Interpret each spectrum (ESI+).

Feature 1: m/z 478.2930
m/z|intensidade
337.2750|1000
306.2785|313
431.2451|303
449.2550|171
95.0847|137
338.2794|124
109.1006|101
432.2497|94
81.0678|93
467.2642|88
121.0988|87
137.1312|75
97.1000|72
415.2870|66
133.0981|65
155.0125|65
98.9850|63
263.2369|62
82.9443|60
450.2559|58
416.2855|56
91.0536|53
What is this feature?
LPE 18:2, C23H44NO7P, [M+H]+; lysophosphatidylethanolamine by its class-specific fragments. Double-bond position and branching are not determined. Retention time: 6.0 min.
Annotated peaks: 91.0536 C7H7+; 95.0847 C7H11+; 98.9850 H4O4P+; 109.1006 C8H13+; 263.2369 C18H31O+; 306.2785 C20H36NO+; 337.2750 C21H37O3+

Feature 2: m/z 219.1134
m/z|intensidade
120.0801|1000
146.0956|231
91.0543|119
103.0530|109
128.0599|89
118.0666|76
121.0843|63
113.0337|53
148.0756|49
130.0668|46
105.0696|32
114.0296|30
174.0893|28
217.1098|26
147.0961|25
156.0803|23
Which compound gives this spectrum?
Likely formula C12H14N2O2 ([M+H]+, ion C12H15N2O2+). Retention time: 2.5 min.
Candidates for C12H14N2O2 [M+H]+, with the chance of each: Cyclo(L-Phe-Ala), CC1NC(=O)C(Cc2ccccc2)NC1=O (0.45); something else (0.55)
Annotated peaks: 91.0543 C7H7+; 113.0337 C4H5N2O2+; 120.0801 C8H10N+; 146.0956 C10H12N+; 148.0756 C9H10NO+

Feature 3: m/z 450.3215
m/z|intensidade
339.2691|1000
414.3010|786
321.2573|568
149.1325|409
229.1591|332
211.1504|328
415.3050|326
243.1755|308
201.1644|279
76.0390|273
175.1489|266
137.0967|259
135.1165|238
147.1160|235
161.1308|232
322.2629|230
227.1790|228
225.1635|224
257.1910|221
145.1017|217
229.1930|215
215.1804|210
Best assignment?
Level 3: C26H43NO5 | [M+H]+ | glycodeoxycholic acid or isomer | CC(CCC(=O)NCC(=O)O)C1CCC2C3CCC4CC(O)CCC4(C)C3CC(O)C12C. Retention time: 5.1 min.
Annotated peaks: 135.1165 C10H15+; 145.1017 C11H13+; 147.1160 C11H15+; 149.1325 C11H17+; 175.1489 C13H19+; 201.1644 C15H21+; 225.1635 C17H21+; 227.1790 C17H23+; 229.1591 C16H21O+; 257.1910 C18H25O+; 321.2573 C24H33+; 339.2691 C24H35O+; 414.3010 C26H40NO3+

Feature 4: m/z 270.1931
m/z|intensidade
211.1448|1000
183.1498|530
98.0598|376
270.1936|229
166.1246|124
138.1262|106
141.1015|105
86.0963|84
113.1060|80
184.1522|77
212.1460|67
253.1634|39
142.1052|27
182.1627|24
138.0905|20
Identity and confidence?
Likely formula C12H23N5O2 ([M+H]+, ion C12H24N5O2+). Retention time: 1.8 min.
Candidates for C12H23N5O2 [M+H]+, with the chance of each: cyclo(L-Leu-Arg), CC(C)CC1NC(=O)C(CCCNC(=N)N)NC1=O (0.44); CCC(C)C1NC(=O)C(CCCNC(=N)N)NC1=O (in silico) (0.07); something else (0.49)
Annotated peaks: 86.0963 C5H12N+; 98.0598 C5H8NO+; 141.1015 C7H13N2O+; 183.1498 C10H19N2O+; 211.1448 C11H19N2O2+; 270.1936 precursor

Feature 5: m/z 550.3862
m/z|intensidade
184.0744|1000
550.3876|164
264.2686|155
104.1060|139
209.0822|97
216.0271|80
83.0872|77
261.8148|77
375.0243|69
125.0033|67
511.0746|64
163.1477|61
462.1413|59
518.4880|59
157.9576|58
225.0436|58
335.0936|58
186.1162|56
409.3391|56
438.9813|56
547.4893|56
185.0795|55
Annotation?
Fragments are those of a lysophosphatidylcholine. Mass fits LPC 20:1, C28H56NO7P, as [M+H]+. The chain is known only by its carbons and double bonds. Retention time: 6.7 min.
Annotated peaks: 104.1060 C5H14NO+; 163.1477 C12H19+; 184.0744 C12H10NO+; 216.0271 C4H11NO7P+; 264.2686 C18H34N+; 550.3876 precursor

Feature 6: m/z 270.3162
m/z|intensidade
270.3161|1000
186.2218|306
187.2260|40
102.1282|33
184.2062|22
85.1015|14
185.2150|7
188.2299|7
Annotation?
The ion is C18H40N+. Class: Organonitrogen compounds. Retention time: 5.4 min.
Annotated peaks: 85.1015 C6H13+; 102.1282 C6H16N+; 184.2062 C12H26N+; 186.2218 C12H28N+; 270.3161 precursor

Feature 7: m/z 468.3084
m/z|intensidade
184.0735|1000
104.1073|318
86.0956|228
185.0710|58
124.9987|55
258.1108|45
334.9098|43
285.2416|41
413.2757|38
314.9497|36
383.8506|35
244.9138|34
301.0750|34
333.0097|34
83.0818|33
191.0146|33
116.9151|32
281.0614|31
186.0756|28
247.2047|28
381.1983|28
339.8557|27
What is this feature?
LPC 14:0, C22H46NO7P, [M+H]+; lysophosphatidylcholine by its class-specific fragments. The spectrum gives chain length, not branching or attachment site. Retention time: 5.5 min.
Annotated peaks: 86.0956 C5H12N+; 104.1073 C5H14NO+; 124.9987 C2H6O4P+; 184.0735 C5H15NO4P+; 258.1108 C8H21NO6P+; 285.2416 C17H33O3+

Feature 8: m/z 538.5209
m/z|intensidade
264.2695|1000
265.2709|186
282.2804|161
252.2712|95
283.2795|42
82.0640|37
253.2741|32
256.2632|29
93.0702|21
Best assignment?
[M+H]+ of Cer 18:1;O2/16:0, C34H67NO3 (rule-based lipid annotation). Double-bond positions are not determined. Retention time: 6.8 min.
Annotated peaks: 264.2695 C18H34N+

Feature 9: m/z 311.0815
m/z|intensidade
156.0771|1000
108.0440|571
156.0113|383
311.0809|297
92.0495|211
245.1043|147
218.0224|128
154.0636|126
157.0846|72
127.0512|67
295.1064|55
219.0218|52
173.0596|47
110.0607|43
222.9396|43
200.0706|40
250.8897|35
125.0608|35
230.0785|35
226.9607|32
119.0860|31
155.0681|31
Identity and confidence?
Formula C12H14N4O4S, ion [M+H]+. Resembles Sulfadimethoxine (COc1cc(NS(=O)(=O)c2ccc(N)cc2)nc(OC)n1) but not peak for peak; possibly an isomer. Ambiguous: Sulfadoxine (COc1ncnc(NS(=O)(=O)c2ccc(N)cc2)c1OC) fits too. Retention time: 3.4 min.
Annotated peaks: 92.0495 C6H6N+; 108.0440 C6H6NO+; 110.0607 C6H8NO+; 156.0113 C6H6NO2S+; 156.0771 C6H10N3O2+; 218.0224 C6H8N3O4S+; 245.1043 C12H13N4O2+; 311.0809 precursor

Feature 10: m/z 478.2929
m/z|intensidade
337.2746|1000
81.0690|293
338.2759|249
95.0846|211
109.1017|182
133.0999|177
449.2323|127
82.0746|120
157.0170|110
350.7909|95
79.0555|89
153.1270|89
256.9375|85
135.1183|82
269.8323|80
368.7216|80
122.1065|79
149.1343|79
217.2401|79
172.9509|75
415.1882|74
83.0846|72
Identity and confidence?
LPE 18:2, C23H44NO7P, [M+H]+; lysophosphatidylethanolamine by its class-specific fragments. Double-bond position and branching are not determined. Retention time: 5.8 min.
Annotated peaks: 81.0690 C6H9+; 83.0846 C6H11+; 95.0846 C7H11+; 109.1017 C8H13+; 153.1270 C10H17O+; 337.2746 C21H37O3+

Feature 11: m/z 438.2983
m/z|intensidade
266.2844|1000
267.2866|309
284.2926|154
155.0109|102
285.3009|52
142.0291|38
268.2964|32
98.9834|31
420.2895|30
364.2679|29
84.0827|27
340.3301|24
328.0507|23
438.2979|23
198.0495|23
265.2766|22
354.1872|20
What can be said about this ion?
Likely formula C21H44NO6P ([M+H]+, ion C21H45NO6P+). Retention time: 6.3 min.
Annotated peaks: 155.0109 C3H8O5P+; 266.2844 C18H36N+; 438.2979 precursor

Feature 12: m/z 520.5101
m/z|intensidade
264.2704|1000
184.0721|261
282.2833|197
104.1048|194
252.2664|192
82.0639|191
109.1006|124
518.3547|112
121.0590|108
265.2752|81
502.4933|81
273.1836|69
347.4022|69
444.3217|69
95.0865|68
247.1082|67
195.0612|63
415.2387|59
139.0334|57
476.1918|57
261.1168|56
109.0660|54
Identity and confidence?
Lipid: Cer 18:1;O2/16:0 (C34H67NO3, [M+H-H2O]+). Double-bond positions are not determined. Retention time: 6.8 min.
Annotated peaks: 109.1006 C8H13+

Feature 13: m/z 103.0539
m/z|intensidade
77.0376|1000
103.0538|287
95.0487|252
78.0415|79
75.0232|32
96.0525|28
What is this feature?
The ion is C8H7+. Retention time: 1.1 min.
Annotated peaks: 77.0376 C6H5+; 103.0538 precursor

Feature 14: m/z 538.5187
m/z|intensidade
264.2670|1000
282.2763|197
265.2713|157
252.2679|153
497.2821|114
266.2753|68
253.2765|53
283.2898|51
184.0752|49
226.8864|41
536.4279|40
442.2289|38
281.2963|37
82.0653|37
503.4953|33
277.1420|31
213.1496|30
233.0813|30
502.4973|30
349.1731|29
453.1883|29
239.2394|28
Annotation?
Level 3: Cer 18:1;O2/16:0 | C34H67NO3 | [M+H]+. Double-bond positions are not determined. Retention time: 6.8 min.
Annotated peaks: 252.2679 C17H34N+; 264.2670 C18H34N+

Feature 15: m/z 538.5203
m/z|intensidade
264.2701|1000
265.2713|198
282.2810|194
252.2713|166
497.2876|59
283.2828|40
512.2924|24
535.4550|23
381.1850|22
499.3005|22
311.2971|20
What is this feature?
Head-group and chain ions give ceramide: Cer 18:1;O2/16:0, C34H67NO3, [M+H]+. Double-bond positions are not determined. Retention time: 6.8 min.

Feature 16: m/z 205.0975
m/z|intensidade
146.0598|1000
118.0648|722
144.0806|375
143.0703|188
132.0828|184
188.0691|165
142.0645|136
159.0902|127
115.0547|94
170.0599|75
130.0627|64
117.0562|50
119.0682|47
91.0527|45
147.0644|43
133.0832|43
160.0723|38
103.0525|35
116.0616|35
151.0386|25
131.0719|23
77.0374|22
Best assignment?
[M+H]+, C11H12N2O2, NC(Cc1c[nH]c2ccccc12)C(=O)O, Tryptophan [level 2] A positional isomer or stereoisomer could give the same spectrum. Retention time: 2.0 min.
Annotated peaks: 115.0547 C9H7+; 118.0648 C8H8N+ (piece *c1c[nH]c2ccccc12); 142.0645 C10H8N+; 144.0806 C10H10N+; 146.0598 C9H8NO+; 170.0599 C11H8NO+

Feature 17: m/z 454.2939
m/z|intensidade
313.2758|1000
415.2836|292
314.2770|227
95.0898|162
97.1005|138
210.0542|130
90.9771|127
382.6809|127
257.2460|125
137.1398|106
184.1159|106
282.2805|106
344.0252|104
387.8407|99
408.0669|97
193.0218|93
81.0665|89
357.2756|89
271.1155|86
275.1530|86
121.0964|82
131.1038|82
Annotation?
[M+H]+ of LPE 16:0, C21H44NO7P (rule-based lipid annotation). Branching and the place of the chain on the backbone are not determined. Retention time: 6.1 min.
Annotated peaks: 97.1005 C7H13+; 257.2460 C16H33O2+; 415.2836 C19H44O7P+

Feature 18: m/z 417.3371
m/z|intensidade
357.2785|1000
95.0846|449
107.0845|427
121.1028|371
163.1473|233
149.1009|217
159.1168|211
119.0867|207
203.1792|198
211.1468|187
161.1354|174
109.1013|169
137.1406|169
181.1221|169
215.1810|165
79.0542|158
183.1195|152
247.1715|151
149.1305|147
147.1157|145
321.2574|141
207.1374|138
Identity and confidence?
The ion is C27H45O3+. Class: Steroids and steroid derivatives. Retention time: 6.9 min.
Candidates for C27H44O3 [M+H]+, with the chance of each: Calcitriol, C=C1C(=CC=C2CCCC3(C)C2CCC3C(C)CCCC(C)(C)O)CC(O)CC1O (0.35); Secalciferol, C=C1CCC(O)CC1=CC=C1CCCC2(C)C1CCC2C(C)CCC(O)C(C)(C)O (0.16); 3-hydroxy-5-cholestenoic acid, CC(CCCC(C)C1CCC2C3CC=C4CC(O)CCC4(C)C3CCC12C)C(=O)O (0.03); CC(C)OC(=O)CCC(C)C1CCC2C3CCC4CC(=O)CCC4(C)C3CCC12C (0.03); something else (0.43)
Annotated peaks: 79.0542 C6H7+; 95.0846 C7H11+; 107.0845 C8H11+; 109.1013 C8H13+; 147.1157 C11H15+; 159.1168 C12H15+; 163.1473 C12H19+; 181.1221 C11H17O2+; 203.1792 C15H23+; 207.1374 C13H19O2+; 211.1468 C16H19+; 321.2574 C24H33+; 357.2785 C24H37O2+

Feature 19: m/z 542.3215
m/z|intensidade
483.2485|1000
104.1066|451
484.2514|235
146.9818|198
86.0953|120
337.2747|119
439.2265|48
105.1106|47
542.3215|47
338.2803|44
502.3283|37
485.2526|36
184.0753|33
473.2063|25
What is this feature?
Likely formula C26H50NO7P ([M+Na]+, ion C26H50NNaO7P+). Class: Glycerophospholipids. Retention time: 6.0 min.
Annotated peaks: 104.1066 C5H14NO+; 146.9818 C2H5NaO4P+; 337.2747 C21H37O3+; 483.2485 C23H41NaO7P+; 542.3215 precursor

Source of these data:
Sample origin: Fusobacterium periodonticum
Mass spectrometer: maXis
Sample: time: 72 h anaerobic incubation; method: polar C18 reverse phase, positive ESI, maXis Q-ToF; extract: methanol; material: bacterial culture; medium: fecal culture medium with bile salts; strain: Fusobacterium periodonticum 1_A_54/D10
Title: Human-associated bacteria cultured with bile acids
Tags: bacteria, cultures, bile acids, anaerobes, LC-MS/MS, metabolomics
